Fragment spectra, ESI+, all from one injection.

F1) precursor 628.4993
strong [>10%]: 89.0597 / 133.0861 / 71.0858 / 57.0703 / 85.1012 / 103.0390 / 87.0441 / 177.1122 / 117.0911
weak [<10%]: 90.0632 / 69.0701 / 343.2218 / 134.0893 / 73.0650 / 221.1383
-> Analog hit: Polidocanol | CCCCCCCCCCCCOCCOCCOCCOCCOCCOCCOCCOCCOCCO | [M+NH4]+ | delta +28.0313 | +C2H4. So [M+NH4]+ of C32H66O10. Probably C2H4 more (chain two carbons longer, or two methyls); the site is not known. The formula is firmer than the structure. Observed at 6.2 min.
Assigned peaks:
  57.0703 C4H9+
  69.0701 C5H9+
  71.0858 C5H11+
  73.0650 C4H9O+
  85.1012 C6H13+
  87.0441 C4H7O2+
  89.0597 C4H9O2+
  117.0911 C6H13O2+
  133.0861 C6H13O3+
  177.1122 C8H17O4+
  221.1383 C10H21O5+

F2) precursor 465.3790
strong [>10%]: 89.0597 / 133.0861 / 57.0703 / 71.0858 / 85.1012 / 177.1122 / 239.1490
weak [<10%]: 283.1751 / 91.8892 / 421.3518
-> C25H53O7+; most likely C25H52O7 as [M+H]+. No structure assigned. Likely class: Organooxygen compounds. Observed at 6.2 min.
Possible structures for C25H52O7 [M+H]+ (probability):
  30% CCCCCCCCCCCCCOCCOCCOCCOCCOCCOCCO
  12% CC(C)CCCCCCCCCCOCCOCCOCCOCCOCCOCCO
  58% other
Assigned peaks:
  57.0703 C4H9+
  71.0858 C5H11+
  85.1012 C6H13+
  239.1490 C10H23O6+
  283.1751 C12H27O7+
  421.3518 C23H49O6+ loss of C2H4O

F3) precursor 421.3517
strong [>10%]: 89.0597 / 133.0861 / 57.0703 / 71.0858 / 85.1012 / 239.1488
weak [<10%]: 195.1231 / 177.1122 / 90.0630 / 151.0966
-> C23H49O6+; most likely C23H48O6 as [M+H]+. No structure assigned. Likely class: Organooxygen compounds. Observed at 6.2 min.
Possible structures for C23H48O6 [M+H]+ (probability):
  48% 2-[2-[2-[2-(2-tridecoxyethoxy)ethoxy]ethoxy]ethoxy]ethanol, CCCCCCCCCCCCCOCCOCCOCCOCCOCCO
  52% other
Assigned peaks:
  57.0703 C4H9+
  71.0858 C5H11+
  85.1012 C6H13+
  151.0966 C6H15O4+
  195.1231 C8H19O5+
  239.1488 C10H23O6+

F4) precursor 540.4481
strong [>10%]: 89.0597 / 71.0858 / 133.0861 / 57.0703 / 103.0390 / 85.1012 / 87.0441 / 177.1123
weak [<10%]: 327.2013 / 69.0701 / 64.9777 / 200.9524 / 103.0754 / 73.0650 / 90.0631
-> C28H62NO8+; most likely C28H58O8 as [M+NH4]+. No structure assigned. Likely class: Organooxygen compounds. Observed at 6.2 min.
Possible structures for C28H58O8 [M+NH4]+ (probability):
  48% CCCCCCCCCCCCCCOCCOCCOCCOCCOCCOCCOCCO
  52% other
Assigned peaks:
  57.0703 C4H9+
  69.0701 C5H9+
  71.0858 C5H11+
  73.0650 C4H9O+
  85.1012 C6H13+
  87.0441 C4H7O2+
  103.0390 C4H7O3+
  103.0754 C5H11O2+
  327.2013 C14H31O8+

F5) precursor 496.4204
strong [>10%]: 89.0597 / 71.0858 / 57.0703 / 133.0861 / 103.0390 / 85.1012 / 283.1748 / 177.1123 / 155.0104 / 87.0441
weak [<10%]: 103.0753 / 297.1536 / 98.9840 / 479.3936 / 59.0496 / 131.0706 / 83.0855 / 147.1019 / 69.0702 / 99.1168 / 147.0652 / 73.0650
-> C26H58NO7+; most likely C26H54O7 as [M+NH4]+. No structure assigned. Likely class: Organooxygen compounds. Observed at 6.2 min.
Possible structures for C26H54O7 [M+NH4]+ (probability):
  48% 3,6,9,12,15,18-Hexaoxadotriacontan-1-ol, CCCCCCCCCCCCCCOCCOCCOCCOCCOCCOCCO
  52% other
Assigned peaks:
  57.0703 C4H9+
  59.0496 C3H7O+
  69.0702 C5H9+
  71.0858 C5H11+
  73.0650 C4H9O+
  83.0855 C6H11+
  85.1012 C6H13+
  87.0441 C4H7O2+
  99.1168 C7H15+
  103.0390 C4H7O3+
  103.0753 C5H11O2+
  131.0706 C6H11O3+
  147.0652 C6H11O4+
  147.1019 C7H15O3+
  283.1748 C12H27O7+
  479.3936 C26H55O7+ loss of NH3

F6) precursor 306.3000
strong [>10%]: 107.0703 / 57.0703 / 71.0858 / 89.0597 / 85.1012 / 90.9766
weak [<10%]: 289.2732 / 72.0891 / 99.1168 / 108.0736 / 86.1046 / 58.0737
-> C17H40NO3+; most likely C17H36O3 as [M+NH4]+. No structure assigned. Likely class: Organooxygen compounds. Observed at 6.2 min.
Possible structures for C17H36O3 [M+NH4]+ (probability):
  16% 2-(2-tridecoxyethoxy)ethanol, CCCCCCCCCCCCCOCCOCCO
  84% other
Assigned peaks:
  57.0703 C4H9+
  71.0858 C5H11+
  85.1012 C6H13+
  99.1168 C7H15+
  107.0703 C4H11O3+
  289.2732 C17H37O3+ loss of NH3

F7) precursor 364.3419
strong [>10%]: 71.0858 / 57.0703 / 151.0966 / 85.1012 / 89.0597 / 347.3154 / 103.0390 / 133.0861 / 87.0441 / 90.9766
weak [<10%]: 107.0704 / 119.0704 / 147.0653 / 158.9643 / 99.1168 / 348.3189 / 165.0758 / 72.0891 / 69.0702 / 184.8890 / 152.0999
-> C20H46NO4+; most likely C20H42O4 as [M+NH4]+. No structure assigned. Likely class: Organooxygen compounds. Observed at 6.2 min.
Possible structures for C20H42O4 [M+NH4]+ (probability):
  44% 2-[2-(2-tetradecoxyethoxy)ethoxy]ethanol, CCCCCCCCCCCCCCOCCOCCOCCO
  56% other
Assigned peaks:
  57.0703 C4H9+
  69.0702 C5H9+
  71.0858 C5H11+
  85.1012 C6H13+
  87.0441 C4H7O2+
  99.1168 C7H15+
  103.0390 C4H7O3+
  107.0704 C4H11O3+
  119.0704 C5H11O3+
  151.0966 C6H15O4+
  347.3154 C20H43O4+ loss of NH3

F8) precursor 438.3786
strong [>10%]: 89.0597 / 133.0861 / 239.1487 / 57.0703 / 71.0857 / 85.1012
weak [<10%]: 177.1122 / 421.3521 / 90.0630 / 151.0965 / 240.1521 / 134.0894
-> C23H52NO6+; most likely C23H48O6 as [M+NH4]+. No structure assigned. Likely class: Organooxygen compounds. Observed at 6.3 min.
Possible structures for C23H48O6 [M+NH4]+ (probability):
  30% 2-[2-[2-[2-(2-tridecoxyethoxy)ethoxy]ethoxy]ethoxy]ethanol, CCCCCCCCCCCCCOCCOCCOCCOCCOCCO
  70% other
Assigned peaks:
  57.0703 C4H9+
  71.0857 C5H11+
  85.1012 C6H13+
  151.0965 C6H15O4+
  239.1487 C10H23O6+
  421.3521 C23H49O6+ loss of NH3

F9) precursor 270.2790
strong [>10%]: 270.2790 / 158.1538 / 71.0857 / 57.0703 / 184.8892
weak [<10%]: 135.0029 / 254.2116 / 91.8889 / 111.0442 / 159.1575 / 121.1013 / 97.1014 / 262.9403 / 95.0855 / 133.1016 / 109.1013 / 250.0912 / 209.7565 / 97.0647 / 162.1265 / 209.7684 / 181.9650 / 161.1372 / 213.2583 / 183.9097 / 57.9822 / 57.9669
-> C17H36NO+; most likely C17H35NO as [M+H]+. No structure assigned. Observed at 6.7 min.
Possible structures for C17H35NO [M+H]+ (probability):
  14% N-octylnonanamide, CCCCCCCCNC(=O)CCCCCCCC
  12% N,N-bis(2-ethylhexyl)formamide, CCCCC(CC)CN(C=O)CC(CC)CCCC
  4% N,N-dioctylformamide, CCCCCCCCN(C=O)CCCCCCCC
  4% 7-methyl-N-octyloctanamide, CCCCCCCCNC(=O)CCCCCC(C)C
  66% other
Assigned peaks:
  57.0703 C4H9+
  71.0857 C5H11+
  95.0855 C7H11+
  97.0647 C6H9O+
  97.1014 C7H13+
  109.1013 C8H13+
  121.1013 C9H13+
  158.1538 C9H20NO+
  213.2583 C15H33+ loss of C2H3NO
  270.2790 C17H36NO+ precursor

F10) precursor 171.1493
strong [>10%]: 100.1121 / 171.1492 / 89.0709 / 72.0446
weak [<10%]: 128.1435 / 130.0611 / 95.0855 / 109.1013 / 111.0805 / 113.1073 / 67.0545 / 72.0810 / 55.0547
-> C9H19N2O+; most likely C9H18N2O as [M+H]+. No structure assigned. Observed at 6.7 min.
Possible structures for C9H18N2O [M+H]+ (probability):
  4% 3-amino-N-cyclohexylpropanamide, NCCC(=O)NC1CCCCC1
  4% 1-Cyclohexyl-3-ethylurea, CCNC(=O)NC1CCCCC1
  3% 2-amino-N-cyclohexylpropanamide, CC(N)C(=O)NC1CCCCC1
  89% other
Assigned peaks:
  55.0547 C4H7+
  67.0545 C5H7+
  72.0446 C3H6NO+ loss of C6H13N
  72.0810 C4H10N+ loss of C5H9NO
  89.0709 C3H9N2O+ loss of C6H10
  95.0855 C7H11+ loss of C2H8N2O
  100.1121 C6H14N+ loss of C3H5NO
  109.1013 C8H13+ loss of CH6N2O
  111.0805 C7H11O+ loss of C2H8N2
  113.1073 C6H13N2+ loss of C3H6O
  128.1435 C8H18N+ loss of HNCO
  171.1492 C9H19N2O+ precursor

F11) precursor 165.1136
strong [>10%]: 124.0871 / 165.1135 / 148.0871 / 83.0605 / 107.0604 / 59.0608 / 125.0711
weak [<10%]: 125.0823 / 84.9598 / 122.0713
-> The ion is C8H13N4+. Observed at 6.7 min.
Assigned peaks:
  59.0608 C2H7N2+
  83.0605 C4H7N2+ loss of C4H6N2
  107.0604 C6H7N2+ loss of C2H6N2
  122.0713 C6H8N3+ loss of C2H5N
  124.0871 C6H10N3+ loss of C2H3N
  125.0823 C5H9N4+ loss of C3H4
  148.0871 C8H10N3+ loss of NH3
  165.1135 C8H13N4+ precursor

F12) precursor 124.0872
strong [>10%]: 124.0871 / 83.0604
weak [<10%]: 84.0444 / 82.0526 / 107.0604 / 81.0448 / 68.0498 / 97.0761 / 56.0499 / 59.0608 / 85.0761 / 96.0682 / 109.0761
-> The ion is C6H10N3+. Observed at 7.0 min.
Assigned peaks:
  56.0499 C3H6N+ loss of C3H4N2
  59.0608 C2H7N2+ loss of C4H3N
  68.0498 C4H6N+ loss of C2H4N2
  81.0448 C4H5N2+ loss of C2H5N
  83.0604 C4H7N2+ loss of C2H3N
  85.0761 C4H9N2+ loss of C2HN
  97.0761 C5H9N2+ loss of HCN
  107.0604 C6H7N2+ loss of NH3
  124.0871 C6H10N3+ precursor

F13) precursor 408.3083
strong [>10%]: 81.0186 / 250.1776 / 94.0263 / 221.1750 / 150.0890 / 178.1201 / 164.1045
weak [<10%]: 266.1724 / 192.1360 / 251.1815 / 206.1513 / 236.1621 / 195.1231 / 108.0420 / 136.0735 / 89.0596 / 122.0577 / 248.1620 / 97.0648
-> No annotation. Observed at 7.0 min.

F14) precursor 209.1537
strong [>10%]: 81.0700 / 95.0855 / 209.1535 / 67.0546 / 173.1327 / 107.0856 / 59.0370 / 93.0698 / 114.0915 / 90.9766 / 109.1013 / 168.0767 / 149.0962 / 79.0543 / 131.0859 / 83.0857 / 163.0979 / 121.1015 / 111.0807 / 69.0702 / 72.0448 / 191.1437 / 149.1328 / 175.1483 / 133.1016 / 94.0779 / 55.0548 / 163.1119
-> The ion is C13H21O2+. Observed at 7.0 min.
Assigned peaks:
  55.0548 C4H7+
  67.0546 C5H7+
  69.0702 C5H9+
  79.0543 C6H7+
  81.0700 C6H9+
  83.0857 C6H11+
  93.0698 C7H9+
  95.0855 C7H11+
  107.0856 C8H11+
  109.1013 C8H13+
  111.0807 C7H11O+ loss of C6H10O
  121.1015 C9H13+ loss of C4H8O2
  131.0859 C10H11+ loss of C3H10O2
  133.1016 C10H13+ loss of C3H8O2
  149.0962 C10H13O+ loss of C3H8O
  149.1328 C11H17+ loss of C2H4O2
  163.1119 C11H15O+ loss of C2H6O
  173.1327 C13H17+ loss of 2 H2O
  191.1437 C13H19O+ loss of H2O
  209.1535 C13H21O2+ precursor

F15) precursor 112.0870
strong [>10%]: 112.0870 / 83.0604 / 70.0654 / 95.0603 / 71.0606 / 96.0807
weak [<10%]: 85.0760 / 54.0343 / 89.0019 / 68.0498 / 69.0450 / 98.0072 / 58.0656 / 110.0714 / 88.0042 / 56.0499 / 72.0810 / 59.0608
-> The ion is C5H10N3+. Observed at 7.0 min.
Assigned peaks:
  54.0343 C3H4N+ loss of C2H6N2
  56.0499 C3H6N+ loss of C2H4N2
  58.0656 C3H8N+ loss of C2H2N2
  59.0608 C2H7N2+ loss of C3H3N
  68.0498 C4H6N+ loss of CH4N2
  69.0450 C3H5N2+ loss of C2H5N
  70.0654 C4H8N+ loss of CH2N2
  71.0606 C3H7N2+ loss of C2H3N
  72.0810 C4H10N+ loss of CN2
  83.0604 C4H7N2+ loss of CH3N
  85.0760 C4H9N2+ loss of HCN
  95.0603 C5H7N2+ loss of NH3
  112.0870 C5H10N3+ precursor

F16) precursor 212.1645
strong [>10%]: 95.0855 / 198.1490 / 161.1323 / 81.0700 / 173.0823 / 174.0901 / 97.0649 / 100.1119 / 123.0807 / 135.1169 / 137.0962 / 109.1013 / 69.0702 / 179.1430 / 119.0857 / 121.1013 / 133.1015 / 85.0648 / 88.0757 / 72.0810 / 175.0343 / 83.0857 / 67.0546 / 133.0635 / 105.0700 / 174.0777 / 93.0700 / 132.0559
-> The ion is C12H22NO2+. Observed at 7.1 min.
Assigned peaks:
  67.0546 C5H7+
  69.0702 C5H9+
  72.0810 C4H10N+
  81.0700 C6H9+
  83.0857 C6H11+
  85.0648 C5H9O+
  88.0757 C4H10NO+
  93.0700 C7H9+
  95.0855 C7H11+
  97.0649 C6H9O+
  100.1119 C6H14N+
  105.0700 C8H9+
  109.1013 C8H13+
  119.0857 C9H11+ loss of C3H11NO2
  121.1013 C9H13+ loss of C3H9NO2
  123.0807 C8H11O+ loss of C4H11NO
  133.1015 C10H13+ loss of C2H9NO2
  135.1169 C10H15+ loss of C2H7NO2
  137.0962 C9H13O+ loss of C3H9NO
  198.1490 C11H20NO2+ loss of CH2

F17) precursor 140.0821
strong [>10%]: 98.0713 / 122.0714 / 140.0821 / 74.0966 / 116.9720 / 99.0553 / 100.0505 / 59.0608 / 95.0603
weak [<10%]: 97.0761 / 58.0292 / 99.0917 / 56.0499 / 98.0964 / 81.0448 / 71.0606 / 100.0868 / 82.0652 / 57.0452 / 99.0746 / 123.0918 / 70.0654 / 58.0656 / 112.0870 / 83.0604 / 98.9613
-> C6H10N3O+; most likely C6H9N3O as [M+H]+. No structure assigned. Observed at 7.1 min.
Assigned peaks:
  56.0499 C3H6N+ loss of C3H4N2O
  57.0452 C2H5N2+ loss of C4H5NO
  58.0292 C2H4NO+ loss of C4H6N2
  58.0656 C3H8N+ loss of C3H2N2O
  59.0608 C2H7N2+ loss of C4H3NO
  70.0654 C4H8N+ loss of C2H2N2O
  71.0606 C3H7N2+ loss of C3H3NO
  81.0448 C4H5N2+ loss of C2H5NO
  82.0652 C5H8N+ loss of CH2N2O
  83.0604 C4H7N2+ loss of C2H3NO
  95.0603 C5H7N2+ loss of CH3NO
  97.0761 C5H9N2+ loss of HNCO
  98.0713 C4H8N3+ loss of C2H2O
  99.0553 C4H7N2O+ loss of C2H3N
  100.0505 C3H6N3O+ loss of C3H4
  112.0870 C5H10N3+ loss of CO
  122.0714 C6H8N3+ loss of H2O
  140.0821 C6H10N3O+ precursor

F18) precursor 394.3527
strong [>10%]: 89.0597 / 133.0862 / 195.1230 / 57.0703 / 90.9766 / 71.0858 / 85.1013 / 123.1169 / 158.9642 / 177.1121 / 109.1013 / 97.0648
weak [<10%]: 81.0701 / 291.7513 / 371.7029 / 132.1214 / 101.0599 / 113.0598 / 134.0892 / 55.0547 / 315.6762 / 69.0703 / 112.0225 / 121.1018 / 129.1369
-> C21H48NO5+; most likely C21H44O5 as [M+NH4]+. No structure assigned. Likely class: Organooxygen compounds. Observed at 7.1 min.
Possible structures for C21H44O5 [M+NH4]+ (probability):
  30% 2-[2-[2-(2-tridecoxyethoxy)ethoxy]ethoxy]ethanol, CCCCCCCCCCCCCOCCOCCOCCOCCO
  5% 2-[2-[2-[2-(11-methyldodecoxy)ethoxy]ethoxy]ethoxy]ethanol, CC(C)CCCCCCCCCCOCCOCCOCCOCCO
  65% other
Assigned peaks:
  55.0547 C4H7+
  57.0703 C4H9+
  69.0703 C5H9+
  71.0858 C5H11+
  81.0701 C6H9+
  85.1013 C6H13+
  97.0648 C6H9O+
  101.0599 C5H9O2+
  109.1013 C8H13+
  113.0598 C6H9O2+
  121.1018 C9H13+
  123.1169 C9H15+
  195.1230 C8H19O5+

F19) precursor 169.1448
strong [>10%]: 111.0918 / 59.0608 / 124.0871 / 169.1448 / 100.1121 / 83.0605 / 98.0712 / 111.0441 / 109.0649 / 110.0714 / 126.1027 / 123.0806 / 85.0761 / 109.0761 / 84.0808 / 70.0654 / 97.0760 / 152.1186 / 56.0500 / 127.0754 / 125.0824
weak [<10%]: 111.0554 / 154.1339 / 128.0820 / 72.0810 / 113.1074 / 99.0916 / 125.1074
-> C8H17N4+; most likely C8H16N4 as [M+H]+. No structure assigned. Observed at 7.2 min.
Assigned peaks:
  56.0500 C3H6N+
  59.0608 C2H7N2+
  70.0654 C4H8N+ loss of C4H9N3
  72.0810 C4H10N+ loss of C4H7N3
  83.0605 C4H7N2+ loss of C4H10N2
  84.0808 C5H10N+ loss of C3H7N3
  85.0761 C4H9N2+ loss of C4H8N2
  97.0760 C5H9N2+ loss of C3H8N2
  98.0712 C4H8N3+ loss of C4H9N
  99.0916 C5H11N2+ loss of C3H6N2
  100.1121 C6H14N+ loss of C2H3N3
  109.0761 C6H9N2+ loss of C2H8N2
  110.0714 C5H8N3+ loss of C3H9N
  111.0918 C6H11N2+ loss of C2H6N2
  113.1074 C6H13N2+ loss of C2H4N2
  124.0871 C6H10N3+ loss of C2H7N
  125.0824 C5H9N4+ loss of C3H8
  125.1074 C7H13N2+ loss of CH4N2
  126.1027 C6H12N3+ loss of C2H5N
  152.1186 C8H14N3+ loss of NH3
  169.1448 C8H17N4+ precursor

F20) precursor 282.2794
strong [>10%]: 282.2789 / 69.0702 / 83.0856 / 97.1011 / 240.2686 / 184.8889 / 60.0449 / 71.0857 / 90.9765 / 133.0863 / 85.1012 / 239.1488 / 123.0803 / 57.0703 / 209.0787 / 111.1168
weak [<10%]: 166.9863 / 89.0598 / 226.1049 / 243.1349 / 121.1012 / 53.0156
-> The ion is C18H36NO+. Observed at 7.3 min.
Possible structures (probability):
  22% N-[(2S,3R)-3-hydroxyhexadecan-2-yl]acetamide, CCCCCCCCCCCCCC(O)C(C)NC(C)=O as [M+H-H2O]+
  4% N-[(E)-hexadec-2-enyl]acetamide, CCCCCCCCCCCCCC=CCNC(C)=O as [M+H]+
  74% other
Assigned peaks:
  57.0703 C4H9+
  60.0449 C2H6NO+
  69.0702 C5H9+
  71.0857 C5H11+
  83.0856 C6H11+
  85.1012 C6H13+
  97.1011 C7H13+
  111.1168 C8H15+
  121.1012 C9H13+
  123.0803 C8H11O+
  240.2686 C16H34N+ loss of C2H2O
  282.2789 C18H36NO+ precursor

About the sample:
Species: Homo sapiens
Instrument: Q Exactive
Study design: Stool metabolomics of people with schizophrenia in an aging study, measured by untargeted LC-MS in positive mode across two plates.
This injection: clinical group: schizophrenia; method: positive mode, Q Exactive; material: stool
Study: Schizophrenia and aging study
